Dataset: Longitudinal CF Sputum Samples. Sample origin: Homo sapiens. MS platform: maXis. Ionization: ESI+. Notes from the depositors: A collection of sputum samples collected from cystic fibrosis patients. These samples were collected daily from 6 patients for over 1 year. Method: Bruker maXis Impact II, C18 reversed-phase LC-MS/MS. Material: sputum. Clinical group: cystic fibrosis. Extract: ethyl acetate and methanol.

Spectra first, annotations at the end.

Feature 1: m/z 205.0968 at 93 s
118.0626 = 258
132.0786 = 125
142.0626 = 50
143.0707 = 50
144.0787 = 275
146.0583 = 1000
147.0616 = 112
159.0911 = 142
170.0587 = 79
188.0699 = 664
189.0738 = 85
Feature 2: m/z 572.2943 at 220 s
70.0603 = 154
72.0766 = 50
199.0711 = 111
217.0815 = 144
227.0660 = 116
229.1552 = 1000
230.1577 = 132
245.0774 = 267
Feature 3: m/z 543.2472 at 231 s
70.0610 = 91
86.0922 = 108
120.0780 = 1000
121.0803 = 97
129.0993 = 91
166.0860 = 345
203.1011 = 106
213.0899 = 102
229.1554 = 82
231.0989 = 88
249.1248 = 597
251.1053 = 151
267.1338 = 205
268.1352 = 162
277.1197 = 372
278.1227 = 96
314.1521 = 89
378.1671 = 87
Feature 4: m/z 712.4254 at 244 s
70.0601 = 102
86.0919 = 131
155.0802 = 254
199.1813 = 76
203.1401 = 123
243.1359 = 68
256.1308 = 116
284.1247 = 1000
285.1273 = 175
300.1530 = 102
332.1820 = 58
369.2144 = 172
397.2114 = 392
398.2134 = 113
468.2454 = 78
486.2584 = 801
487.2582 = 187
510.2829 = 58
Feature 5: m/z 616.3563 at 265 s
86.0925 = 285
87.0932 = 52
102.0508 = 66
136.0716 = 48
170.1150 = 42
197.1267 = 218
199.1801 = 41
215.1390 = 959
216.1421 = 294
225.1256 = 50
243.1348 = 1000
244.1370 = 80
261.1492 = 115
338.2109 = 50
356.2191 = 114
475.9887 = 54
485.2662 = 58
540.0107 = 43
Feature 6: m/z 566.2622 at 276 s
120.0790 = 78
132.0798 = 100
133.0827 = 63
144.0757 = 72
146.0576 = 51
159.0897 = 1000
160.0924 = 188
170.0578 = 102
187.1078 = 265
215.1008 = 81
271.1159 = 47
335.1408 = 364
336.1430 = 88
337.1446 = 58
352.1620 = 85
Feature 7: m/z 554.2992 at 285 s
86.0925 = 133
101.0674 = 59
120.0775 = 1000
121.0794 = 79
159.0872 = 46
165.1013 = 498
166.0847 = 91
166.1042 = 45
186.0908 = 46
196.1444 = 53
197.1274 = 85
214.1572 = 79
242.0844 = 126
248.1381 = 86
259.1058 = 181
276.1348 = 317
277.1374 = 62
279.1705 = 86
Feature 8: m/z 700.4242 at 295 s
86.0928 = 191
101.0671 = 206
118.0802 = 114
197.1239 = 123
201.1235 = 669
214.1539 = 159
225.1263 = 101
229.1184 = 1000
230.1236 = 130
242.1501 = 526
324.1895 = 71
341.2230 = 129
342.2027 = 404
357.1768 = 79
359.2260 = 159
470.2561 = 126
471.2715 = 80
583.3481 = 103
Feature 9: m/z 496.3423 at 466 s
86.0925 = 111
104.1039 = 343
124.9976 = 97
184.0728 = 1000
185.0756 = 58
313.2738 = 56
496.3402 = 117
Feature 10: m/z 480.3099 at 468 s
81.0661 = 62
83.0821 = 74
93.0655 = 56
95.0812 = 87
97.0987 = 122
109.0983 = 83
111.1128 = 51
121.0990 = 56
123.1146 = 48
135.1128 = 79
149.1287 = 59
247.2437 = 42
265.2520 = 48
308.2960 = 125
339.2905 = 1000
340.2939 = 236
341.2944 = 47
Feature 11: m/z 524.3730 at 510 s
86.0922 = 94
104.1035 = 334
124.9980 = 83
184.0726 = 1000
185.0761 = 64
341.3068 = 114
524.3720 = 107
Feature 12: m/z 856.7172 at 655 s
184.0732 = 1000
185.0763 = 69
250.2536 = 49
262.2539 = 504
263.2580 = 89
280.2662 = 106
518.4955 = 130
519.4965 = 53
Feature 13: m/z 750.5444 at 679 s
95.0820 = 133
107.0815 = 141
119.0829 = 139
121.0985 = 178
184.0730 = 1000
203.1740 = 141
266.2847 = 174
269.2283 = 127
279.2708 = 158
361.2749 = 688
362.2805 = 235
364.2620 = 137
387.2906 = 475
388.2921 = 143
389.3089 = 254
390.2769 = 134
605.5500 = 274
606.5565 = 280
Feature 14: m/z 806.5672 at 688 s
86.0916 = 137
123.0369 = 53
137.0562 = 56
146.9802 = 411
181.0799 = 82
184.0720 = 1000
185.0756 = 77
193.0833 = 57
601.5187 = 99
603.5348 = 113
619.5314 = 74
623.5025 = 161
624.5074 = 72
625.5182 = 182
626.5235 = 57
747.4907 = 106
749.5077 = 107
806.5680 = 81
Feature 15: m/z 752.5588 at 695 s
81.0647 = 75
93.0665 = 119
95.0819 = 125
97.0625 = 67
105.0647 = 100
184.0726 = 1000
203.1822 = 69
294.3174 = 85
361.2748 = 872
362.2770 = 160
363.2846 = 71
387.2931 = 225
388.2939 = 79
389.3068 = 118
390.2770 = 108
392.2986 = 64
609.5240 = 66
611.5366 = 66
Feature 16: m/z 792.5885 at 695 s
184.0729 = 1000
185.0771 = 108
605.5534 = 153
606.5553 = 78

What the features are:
1 (205.0968): Tryptophan, C11H12N2O2, [M+H]+, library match (level 2). SMILES NC(Cc1c[nH]c2ccccc12)C(=O)O. Class: Indoles and derivatives.
Fragment ions: 144.0787 C10H10N+ (CH3NO2 lost) | 146.0583 C9H8NO+ (C2H5NO lost) | 159.0911 C10H11N2+ tryptophan immonium | 170.0587 C11H8NO+ (H2O + NH3 lost) | 188.0699 C11H10NO2+ (NH3 lost)
2 (572.2943): Ion formula C25H42N5O10+; adduct and structure open. Class: Carboxylic acids and derivatives.
Fragment ions: 199.0711 C8H11N2O4+ | 217.0815 C8H13N2O5+ | 227.0660 C9H11N2O5+ | 229.1552 C14H19N3+• | 245.0774 C12H11N3O3+•
3 (543.2472): Likely formula C27H34N4O8 ([M+H]+, ion C27H35N4O8+). (p = 0.97).
Fragment ions: 166.0860 C9H12NO2+ | 203.1011 C8H15N2O4+ | 213.0899 C14H13O2+ | 249.1248 C18H17O+ | 251.1053 C17H15O2+ | 267.1338 C13H19N2O4+ | 277.1197 C19H17O2+ | 378.1671 C23H24NO4+ (C4H11N3O4 lost)
Possible structures for C27H34N4O8 [M+H]+ (probability): CC(O)C(NC(=O)C(CCC(=O)O)NC(=O)C(N)Cc1ccccc1)C(=O)NC(Cc1ccccc1)C(=O)O (in silico), p=0.16 | something else, p=0.84
4 (712.4254): Likely formula C33H57N7O10 ([M+H]+, ion C33H58N7O10+). Class: Carboxylic acids and derivatives. (p = 0.91).
Fragment ions: 155.0802 C7H11N2O2+ | 203.1401 C12H17N3+• | 243.1359 C16H19O2+ | 369.2144 C22H29N2O3+ | 468.2454 C21H34N5O7+
5 (616.3563): Likely formula C28H49N5O10 ([M+H]+, ion C28H50N5O10+).
Fragment ions: 136.0716 C3H10N3O3+ | 197.1267 C10H17N2O2+ | 199.1801 C11H23N2O+ | 215.1390 C10H19N2O3+ | 225.1256 C16H17O+ | 261.1492 C19H19N+• | 338.2109 C22H28NO2+ | 356.2191 C19H32O6+•
6 (566.2622): Likely formula C29H35N5O7 ([M+H]+, ion C29H36N5O7+). (p = 0.97).
Fragment ions: 120.0790 C8H10N+ | 132.0798 C9H10N+ | 144.0757 C5H10N3O2+ | 159.0897 C10H11N2+ | 187.1078 C8H15N2O3+ | 215.1008 C9H15N2O4+ | 335.1408 C11H21N5O7+•
Possible structures for C29H35N5O7 [M+H]+ (probability): CC(C)C(NC(=O)C(N)CC(=O)O)C(=O)NC(Cc1c[nH]c2ccccc12)C(=O)NC(Cc1ccccc1)C(=O)O (in silico), p=0.13 | CC(C)C(N)C(=O)NC(CC(=O)O)C(=O)NC(Cc1c[nH]c2ccccc12)C(=O)NC(Cc1ccccc1)C(=O)O (in silico), p=0.05 | something else, p=0.82
7 (554.2992): Likely formula C29H39N5O6 ([M+H]+, ion C29H40N5O6+).
Fragment ions: 159.0872 C5H11N4O2+ | 165.1013 C9H13N2O+ | 166.0847 C9H12NO2+ | 186.0908 C12H12NO+ | 197.1274 C10H17N2O2+ | 214.1572 C15H20N+ | 248.1381 C13H18N3O2+ | 259.1058 C14H15N2O3+ | 279.1705 C15H23N2O3+
Possible structures for C29H39N5O6 [M+H]+ (probability): CC(C)CC(NC(=O)C(CCC(N)=O)NC(=O)C(N)Cc1ccccc1)C(=O)NC(Cc1ccccc1)C(=O)O (in silico), p=0.11 | CCC(C)C(NC(=O)C(CCC(N)=O)NC(=O)C(N)Cc1ccccc1)C(=O)NC(Cc1ccccc1)C(=O)O (in silico), p=0.06 | something else, p=0.83
8 (700.4242): Likely formula C32H57N7O10 ([M+H]+, ion C32H58N7O10+). Class: Carboxylic acids and derivatives. (p = 0.90).
Fragment ions: 197.1239 C5H17N4O4+ | 201.1235 C9H17N2O3+ | 214.1539 C10H20N3O2+ | 225.1263 C16H17O+ | 359.2260 C16H31N4O5+ | 471.2715 C17H39N6O9+
9 (496.3423): Lipid LPC 16:0 (C24H50NO7P, [M+H]+), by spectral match. The spectrum gives chain length, not branching or attachment site. Belongs to lysophosphatidylcholine.
Fragment ions: 184.0728 C5H15NO4P+ | 313.2738 C19H37O3+ (C5H14NO4P lost) | 496.3402 precursor
10 (480.3099): lysophosphatidylethanolamine; LPE 18:1; C23H46NO7P; [M+H]+.
Fragment ions: 265.2520 C18H33O+
11 (524.3730): Lipid LPC 18:0 (C26H54NO7P, [M+H]+), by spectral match. Branching and the place of the chain on the backbone are not determined.
Fragment ions: 124.9980 C2H6O4P+ | 184.0726 C5H15NO4P+ | 341.3068 C24H39N+• | 524.3720 precursor
12 (856.7172): [M+H]+ of PC O-42:2, C50H98NO7P (rule-based lipid annotation).
13 (750.5444): Ion formula C43H77NO7P+; adduct and structure open.
Fragment ions: 184.0730 C5H15NO4P+ | 266.2847 C18H36N+ | 361.2749 C26H35N+• | 364.2620 C25H34NO+ | 387.2906 C28H37N+• | 606.5565 C42H72NO+ (CH5O6P lost)
14 (806.5672): Likely formula C46H80NO8P ([M+H]+, ion C46H81NO8P+). Class: Glycerophospholipids. (p = 0.90).
Fragment ions: 184.0720 C5H15NO4P+ | 747.4907 C43H72O8P+ (C3H9N lost) | 749.5077 C43H74O8P+ (C3H7N lost) | 806.5680 precursor
15 (752.5588): Ion formula C43H79NO7P+; adduct and structure open.
Fragment ions: 184.0726 C5H15NO4P+ | 361.2748 C26H35N+• | 363.2846 C23H39O3+ | 389.3068 C28H39N+• | 609.5240 C41H69O3+ (C2H10NO4P lost) | 611.5366 C41H71O3+ (C2H8NO4P lost)
16 (792.5885): ether phosphatidylcholine; PC O-38:6; C46H82NO7P; [M+H]+. Only the total of carbons and double bonds is known.
Fragment ions: 184.0729 C5H15NO4P+ | 605.5534 C42H71NO+•
